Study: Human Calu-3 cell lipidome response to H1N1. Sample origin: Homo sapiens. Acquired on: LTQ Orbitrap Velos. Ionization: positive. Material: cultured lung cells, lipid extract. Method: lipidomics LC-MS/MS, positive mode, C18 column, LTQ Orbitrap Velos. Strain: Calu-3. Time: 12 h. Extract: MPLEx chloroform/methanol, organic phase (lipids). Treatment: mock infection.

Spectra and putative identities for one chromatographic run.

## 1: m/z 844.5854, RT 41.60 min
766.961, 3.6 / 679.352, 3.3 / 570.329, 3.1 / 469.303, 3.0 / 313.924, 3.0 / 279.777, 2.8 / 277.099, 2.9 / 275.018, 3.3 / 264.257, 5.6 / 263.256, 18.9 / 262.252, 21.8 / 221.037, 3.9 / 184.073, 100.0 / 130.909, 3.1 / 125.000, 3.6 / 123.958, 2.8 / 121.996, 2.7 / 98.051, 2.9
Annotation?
Ion formula probably C49H83NO8P+. Confidence 0.81.

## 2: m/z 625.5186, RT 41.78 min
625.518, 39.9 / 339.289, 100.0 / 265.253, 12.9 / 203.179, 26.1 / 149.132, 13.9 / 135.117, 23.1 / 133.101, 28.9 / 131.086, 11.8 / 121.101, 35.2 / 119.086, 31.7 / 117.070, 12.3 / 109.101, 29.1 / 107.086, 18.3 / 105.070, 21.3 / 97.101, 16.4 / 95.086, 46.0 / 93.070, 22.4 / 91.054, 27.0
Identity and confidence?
Ion C41H69O4+, likely [M+H-H2O]+ of C41H70O5; structure open. Confidence 0.98.

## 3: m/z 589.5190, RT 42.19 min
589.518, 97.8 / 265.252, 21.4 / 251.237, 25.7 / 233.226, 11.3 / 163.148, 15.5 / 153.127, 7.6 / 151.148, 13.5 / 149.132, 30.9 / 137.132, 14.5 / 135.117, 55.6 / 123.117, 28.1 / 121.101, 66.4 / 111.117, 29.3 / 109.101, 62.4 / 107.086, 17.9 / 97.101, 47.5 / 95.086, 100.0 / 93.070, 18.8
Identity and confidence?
Ion formula C38H69O4+; adduct and structure open. Confidence 0.99.

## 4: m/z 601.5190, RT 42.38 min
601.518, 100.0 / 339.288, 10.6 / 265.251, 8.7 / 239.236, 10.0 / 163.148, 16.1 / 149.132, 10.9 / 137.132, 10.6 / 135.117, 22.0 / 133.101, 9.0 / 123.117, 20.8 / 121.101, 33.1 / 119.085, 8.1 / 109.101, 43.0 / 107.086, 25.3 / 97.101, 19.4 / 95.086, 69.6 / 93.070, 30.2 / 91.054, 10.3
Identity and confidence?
Ion C39H69O4+, likely [M+H-H2O]+ of C39H70O5; structure open. Confidence 0.96.

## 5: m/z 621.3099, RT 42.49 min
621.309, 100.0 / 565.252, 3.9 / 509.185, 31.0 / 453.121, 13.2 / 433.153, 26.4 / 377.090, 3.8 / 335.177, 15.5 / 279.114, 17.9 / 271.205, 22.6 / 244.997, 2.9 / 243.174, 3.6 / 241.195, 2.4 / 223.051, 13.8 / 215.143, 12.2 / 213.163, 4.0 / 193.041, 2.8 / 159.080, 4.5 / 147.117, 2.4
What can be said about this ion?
Ion C33H51O7P2+, likely [M+H]+ of C33H50O7P2; structure open. Likely class: Benzene and substituted derivatives. Confidence 0.96.
Chance of each structure for C33H50O7P2 [M+H]+: CC(C)(C)c1ccc(OP2OCC3(CO2)COP(=O)(Oc2ccc(C(C)(C)C)cc2C(C)(C)C)OC3)c(C(C)(C)C)c1: 30% | CC(C)(C)c1ccc(OP2(=O)OCC3(CO2)COP(=O)(c2ccc(C(C)(C)C)cc2C(C)(C)C)OC3)c(C(C)(C)C)c1 (in silico): 4% | something else: 66%

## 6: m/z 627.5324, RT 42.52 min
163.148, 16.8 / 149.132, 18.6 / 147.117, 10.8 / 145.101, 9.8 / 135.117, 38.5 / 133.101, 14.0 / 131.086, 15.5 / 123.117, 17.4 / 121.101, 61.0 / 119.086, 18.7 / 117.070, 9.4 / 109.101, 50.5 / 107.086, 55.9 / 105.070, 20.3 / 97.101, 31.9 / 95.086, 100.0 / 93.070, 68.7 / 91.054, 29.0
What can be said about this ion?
Ion C41H71O4+, likely [M+H-H2O]+ of C41H72O5; structure open. Likely class: Glycerolipids. Confidence 0.99.

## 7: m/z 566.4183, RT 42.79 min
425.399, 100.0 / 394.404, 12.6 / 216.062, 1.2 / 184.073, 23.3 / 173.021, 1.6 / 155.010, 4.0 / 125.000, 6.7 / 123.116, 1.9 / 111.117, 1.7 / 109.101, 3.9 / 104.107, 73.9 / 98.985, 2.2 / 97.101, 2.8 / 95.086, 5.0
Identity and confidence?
Ion formula C29H61NO7P+; adduct and structure open. Confidence 1.00.

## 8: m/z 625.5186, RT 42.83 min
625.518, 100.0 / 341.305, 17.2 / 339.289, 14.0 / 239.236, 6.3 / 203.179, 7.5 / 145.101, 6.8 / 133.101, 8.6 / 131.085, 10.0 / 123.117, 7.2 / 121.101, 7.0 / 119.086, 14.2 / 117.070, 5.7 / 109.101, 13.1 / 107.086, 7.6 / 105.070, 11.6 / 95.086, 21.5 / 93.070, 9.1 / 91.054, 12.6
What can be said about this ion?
Ion C41H69O4+, likely [M+H-H2O]+ of C41H70O5; structure open. Confidence 0.96.

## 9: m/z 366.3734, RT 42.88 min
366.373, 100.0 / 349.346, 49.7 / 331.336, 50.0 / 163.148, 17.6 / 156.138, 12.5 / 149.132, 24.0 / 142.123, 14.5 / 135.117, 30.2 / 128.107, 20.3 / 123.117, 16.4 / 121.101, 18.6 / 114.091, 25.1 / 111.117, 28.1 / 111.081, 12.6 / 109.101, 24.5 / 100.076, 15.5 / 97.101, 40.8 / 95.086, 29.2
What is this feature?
Ion C24H48NO+, likely [M+H]+ of C24H47NO; structure open. Likely class: Fatty Acyls. Confidence 0.98.

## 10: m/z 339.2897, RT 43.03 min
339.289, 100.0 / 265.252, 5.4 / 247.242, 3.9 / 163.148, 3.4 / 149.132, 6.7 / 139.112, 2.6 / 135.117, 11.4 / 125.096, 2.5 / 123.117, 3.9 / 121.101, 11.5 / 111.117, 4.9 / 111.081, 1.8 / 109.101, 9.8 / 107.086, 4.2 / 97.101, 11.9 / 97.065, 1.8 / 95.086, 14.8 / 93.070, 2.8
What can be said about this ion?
MG 18:1, C21H40O4, [M+H-H2O]+ (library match).

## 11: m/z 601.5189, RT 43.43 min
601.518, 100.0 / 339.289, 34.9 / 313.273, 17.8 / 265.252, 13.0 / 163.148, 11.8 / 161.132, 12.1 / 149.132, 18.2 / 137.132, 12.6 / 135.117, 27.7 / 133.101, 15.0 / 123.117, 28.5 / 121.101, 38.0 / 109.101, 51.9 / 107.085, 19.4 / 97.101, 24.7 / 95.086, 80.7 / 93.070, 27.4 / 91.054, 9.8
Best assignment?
Ion C39H69O4+, likely [M+H-H2O]+ of C39H70O5; structure open. Confidence 0.95.

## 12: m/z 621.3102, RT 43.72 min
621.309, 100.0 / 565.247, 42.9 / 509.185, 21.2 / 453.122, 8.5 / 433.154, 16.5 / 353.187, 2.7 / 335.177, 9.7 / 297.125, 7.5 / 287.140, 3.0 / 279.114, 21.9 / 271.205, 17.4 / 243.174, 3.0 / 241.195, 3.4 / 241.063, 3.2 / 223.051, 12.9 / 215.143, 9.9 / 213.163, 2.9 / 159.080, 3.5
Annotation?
Ion C33H51O7P2+, likely [M+H]+ of C33H50O7P2; structure open. Confidence 0.95.
Chance of each structure for C33H50O7P2 [M+H]+: CC(C)(C)c1ccc(OP2OCC3(CO2)COP(=O)(Oc2ccc(C(C)(C)C)cc2C(C)(C)C)OC3)c(C(C)(C)C)c1: 30% | CC(C)(C)c1ccc(OP2(=O)OCC3(CO2)COP(=O)(c2ccc(C(C)(C)C)cc2C(C)(C)C)OC3)c(C(C)(C)C)c1 (in silico): 4% | something else: 66%

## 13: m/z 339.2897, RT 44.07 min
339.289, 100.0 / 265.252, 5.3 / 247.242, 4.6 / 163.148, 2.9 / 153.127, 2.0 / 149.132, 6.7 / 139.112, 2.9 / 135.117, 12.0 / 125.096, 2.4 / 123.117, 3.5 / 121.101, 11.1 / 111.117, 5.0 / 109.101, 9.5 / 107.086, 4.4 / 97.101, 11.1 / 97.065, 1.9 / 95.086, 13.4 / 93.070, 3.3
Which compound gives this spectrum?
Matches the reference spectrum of MG 18:1: C21H40O4, ion [M+H-H2O]+.

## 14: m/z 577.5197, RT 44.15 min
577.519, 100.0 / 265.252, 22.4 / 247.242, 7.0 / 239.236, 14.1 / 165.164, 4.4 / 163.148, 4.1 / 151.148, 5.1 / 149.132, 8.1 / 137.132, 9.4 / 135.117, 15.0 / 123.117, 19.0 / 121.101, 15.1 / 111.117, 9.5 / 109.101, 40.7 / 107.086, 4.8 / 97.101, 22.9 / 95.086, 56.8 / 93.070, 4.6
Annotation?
Ion formula C37H69O4+; adduct and structure open. Confidence 1.00.

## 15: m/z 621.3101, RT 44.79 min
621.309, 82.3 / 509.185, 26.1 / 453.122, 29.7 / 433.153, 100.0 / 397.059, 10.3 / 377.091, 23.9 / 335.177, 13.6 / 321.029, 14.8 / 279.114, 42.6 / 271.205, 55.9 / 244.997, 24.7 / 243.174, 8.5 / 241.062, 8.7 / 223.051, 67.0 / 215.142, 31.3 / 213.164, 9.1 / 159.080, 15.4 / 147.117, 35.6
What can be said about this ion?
Ion C33H51O7P2+, likely [M+H]+ of C33H50O7P2; structure open. Likely class: Benzene and substituted derivatives. Confidence 0.94.
Chance of each structure for C33H50O7P2 [M+H]+: CC(C)(C)c1ccc(OP2OCC3(CO2)COP(=O)(Oc2ccc(C(C)(C)C)cc2C(C)(C)C)OC3)c(C(C)(C)C)c1: 30% | CC(C)(C)c1ccc(OP2(=O)OCC3(CO2)COP(=O)(c2ccc(C(C)(C)C)cc2C(C)(C)C)OC3)c(C(C)(C)C)c1 (in silico): 4% | something else: 66%

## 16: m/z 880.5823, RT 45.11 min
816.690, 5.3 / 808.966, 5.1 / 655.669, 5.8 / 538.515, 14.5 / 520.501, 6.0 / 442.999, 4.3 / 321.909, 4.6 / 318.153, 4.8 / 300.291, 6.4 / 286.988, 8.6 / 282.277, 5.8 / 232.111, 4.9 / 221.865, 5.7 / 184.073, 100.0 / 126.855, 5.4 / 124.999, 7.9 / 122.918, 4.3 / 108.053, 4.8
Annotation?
phosphatidylcholine; PC 44:11; C52H82NO8P; [M+H]+. Sum composition; the individual chains are not resolved.

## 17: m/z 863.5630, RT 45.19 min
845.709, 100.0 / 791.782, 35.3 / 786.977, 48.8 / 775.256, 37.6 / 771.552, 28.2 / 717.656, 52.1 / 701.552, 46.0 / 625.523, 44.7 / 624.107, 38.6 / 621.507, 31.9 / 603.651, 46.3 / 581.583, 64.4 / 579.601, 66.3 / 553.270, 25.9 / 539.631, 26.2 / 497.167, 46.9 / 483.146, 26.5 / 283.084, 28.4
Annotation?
No annotation.

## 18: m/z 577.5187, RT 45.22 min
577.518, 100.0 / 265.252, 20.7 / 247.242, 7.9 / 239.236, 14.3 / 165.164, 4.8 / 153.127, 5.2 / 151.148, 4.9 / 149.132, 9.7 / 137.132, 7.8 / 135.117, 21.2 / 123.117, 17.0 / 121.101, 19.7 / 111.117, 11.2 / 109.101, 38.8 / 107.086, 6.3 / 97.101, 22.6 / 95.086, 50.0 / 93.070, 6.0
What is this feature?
Ion formula C37H69O4+; adduct and structure open. Likely class: Glycerolipids. Confidence 1.00.

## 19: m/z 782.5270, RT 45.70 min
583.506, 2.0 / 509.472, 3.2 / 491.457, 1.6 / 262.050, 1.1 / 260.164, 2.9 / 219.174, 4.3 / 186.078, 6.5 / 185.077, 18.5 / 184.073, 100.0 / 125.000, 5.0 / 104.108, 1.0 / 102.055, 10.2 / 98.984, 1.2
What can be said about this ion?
No annotation.

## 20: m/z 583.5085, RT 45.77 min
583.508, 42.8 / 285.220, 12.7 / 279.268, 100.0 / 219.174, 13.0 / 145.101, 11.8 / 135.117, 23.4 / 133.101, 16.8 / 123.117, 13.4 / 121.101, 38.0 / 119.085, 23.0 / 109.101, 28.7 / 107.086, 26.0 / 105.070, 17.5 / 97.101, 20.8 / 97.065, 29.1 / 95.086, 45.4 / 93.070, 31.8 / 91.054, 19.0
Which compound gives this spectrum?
Ion formula probably C39H67O3+. Confidence 0.51.

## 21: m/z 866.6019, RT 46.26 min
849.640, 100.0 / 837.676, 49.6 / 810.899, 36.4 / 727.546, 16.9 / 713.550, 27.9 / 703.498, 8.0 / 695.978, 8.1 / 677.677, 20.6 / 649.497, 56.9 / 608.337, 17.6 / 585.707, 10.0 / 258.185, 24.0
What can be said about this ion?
Unassigned.

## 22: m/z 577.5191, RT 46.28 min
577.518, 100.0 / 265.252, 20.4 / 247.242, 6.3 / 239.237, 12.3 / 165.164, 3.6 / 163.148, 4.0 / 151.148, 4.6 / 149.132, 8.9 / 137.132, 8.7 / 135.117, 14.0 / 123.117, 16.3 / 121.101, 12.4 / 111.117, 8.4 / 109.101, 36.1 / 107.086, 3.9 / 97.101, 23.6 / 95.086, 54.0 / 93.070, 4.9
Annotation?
Ion formula C37H69O4+; adduct and structure open. Confidence 1.00.

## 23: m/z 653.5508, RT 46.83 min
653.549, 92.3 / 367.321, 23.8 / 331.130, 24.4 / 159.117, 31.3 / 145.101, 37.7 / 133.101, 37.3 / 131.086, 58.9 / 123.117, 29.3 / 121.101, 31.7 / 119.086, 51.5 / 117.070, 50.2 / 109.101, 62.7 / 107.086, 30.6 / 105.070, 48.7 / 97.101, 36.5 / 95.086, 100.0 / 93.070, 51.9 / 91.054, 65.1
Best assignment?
Ion formula C43H73O4+; adduct and structure open. Likely class: Glycerolipids. Confidence 0.98.

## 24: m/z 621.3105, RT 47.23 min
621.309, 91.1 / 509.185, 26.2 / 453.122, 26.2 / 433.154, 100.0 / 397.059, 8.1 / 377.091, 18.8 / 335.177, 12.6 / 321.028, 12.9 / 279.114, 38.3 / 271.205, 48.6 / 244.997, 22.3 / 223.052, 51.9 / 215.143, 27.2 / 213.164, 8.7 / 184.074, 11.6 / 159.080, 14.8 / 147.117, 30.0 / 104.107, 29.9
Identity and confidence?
Ion C33H51O7P2+, likely [M+H]+ of C33H50O7P2; structure open. Likely class: Benzene and substituted derivatives. Confidence 0.93.
Chance of each structure for C33H50O7P2 [M+H]+: CC(C)(C)c1ccc(OP2OCC3(CO2)COP(=O)(Oc2ccc(C(C)(C)C)cc2C(C)(C)C)OC3)c(C(C)(C)C)c1: 30% | CC(C)(C)c1ccc(OP2(=O)OCC3(CO2)COP(=O)(c2ccc(C(C)(C)C)cc2C(C)(C)C)OC3)c(C(C)(C)C)c1 (in silico): 4% | something else: 66%

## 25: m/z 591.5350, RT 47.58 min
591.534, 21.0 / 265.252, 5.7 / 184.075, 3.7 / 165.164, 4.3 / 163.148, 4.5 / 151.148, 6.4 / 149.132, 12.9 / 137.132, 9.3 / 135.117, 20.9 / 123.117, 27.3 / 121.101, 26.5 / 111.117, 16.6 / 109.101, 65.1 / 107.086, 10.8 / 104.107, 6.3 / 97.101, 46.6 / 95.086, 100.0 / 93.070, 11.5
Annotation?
Ion C38H71O4+, likely [M+H-H2O]+ of C38H72O5; structure open. Confidence 0.93.

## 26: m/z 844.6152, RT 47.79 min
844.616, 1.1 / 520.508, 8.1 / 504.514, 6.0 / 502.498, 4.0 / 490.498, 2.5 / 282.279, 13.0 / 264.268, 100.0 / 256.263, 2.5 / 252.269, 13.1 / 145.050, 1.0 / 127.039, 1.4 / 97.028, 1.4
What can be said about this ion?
Ion C46H86NO12+, likely [M+H-H2O]+ of C46H87NO13; structure open. Likely class: Sphingolipids. Confidence 0.98.

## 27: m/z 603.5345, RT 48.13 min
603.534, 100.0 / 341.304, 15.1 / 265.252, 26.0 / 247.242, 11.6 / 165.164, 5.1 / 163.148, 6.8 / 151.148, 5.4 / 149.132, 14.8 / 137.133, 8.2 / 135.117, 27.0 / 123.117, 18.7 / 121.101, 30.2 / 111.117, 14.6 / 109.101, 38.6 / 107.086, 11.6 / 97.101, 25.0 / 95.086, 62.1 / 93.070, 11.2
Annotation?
Ion formula C39H71O4+; adduct and structure open. Confidence 1.00.

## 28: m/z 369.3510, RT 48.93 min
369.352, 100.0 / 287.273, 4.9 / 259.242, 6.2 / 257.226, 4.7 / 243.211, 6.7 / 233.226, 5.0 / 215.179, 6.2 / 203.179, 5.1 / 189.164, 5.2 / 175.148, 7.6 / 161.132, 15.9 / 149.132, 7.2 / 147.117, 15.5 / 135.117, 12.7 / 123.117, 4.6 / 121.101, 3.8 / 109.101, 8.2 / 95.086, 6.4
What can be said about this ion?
Ion formula C27H45+; adduct and structure open. Confidence 1.00.

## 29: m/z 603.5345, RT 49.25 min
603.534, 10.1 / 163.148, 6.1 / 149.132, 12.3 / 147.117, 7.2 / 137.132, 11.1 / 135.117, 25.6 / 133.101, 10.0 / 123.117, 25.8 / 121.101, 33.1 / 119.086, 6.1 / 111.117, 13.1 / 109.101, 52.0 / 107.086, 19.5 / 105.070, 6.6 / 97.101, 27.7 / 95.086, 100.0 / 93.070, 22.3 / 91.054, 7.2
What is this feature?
Ion C39H71O4+, likely [M+H-H2O]+ of C39H72O5; structure open. Likely class: Glycerolipids. Confidence 0.91.
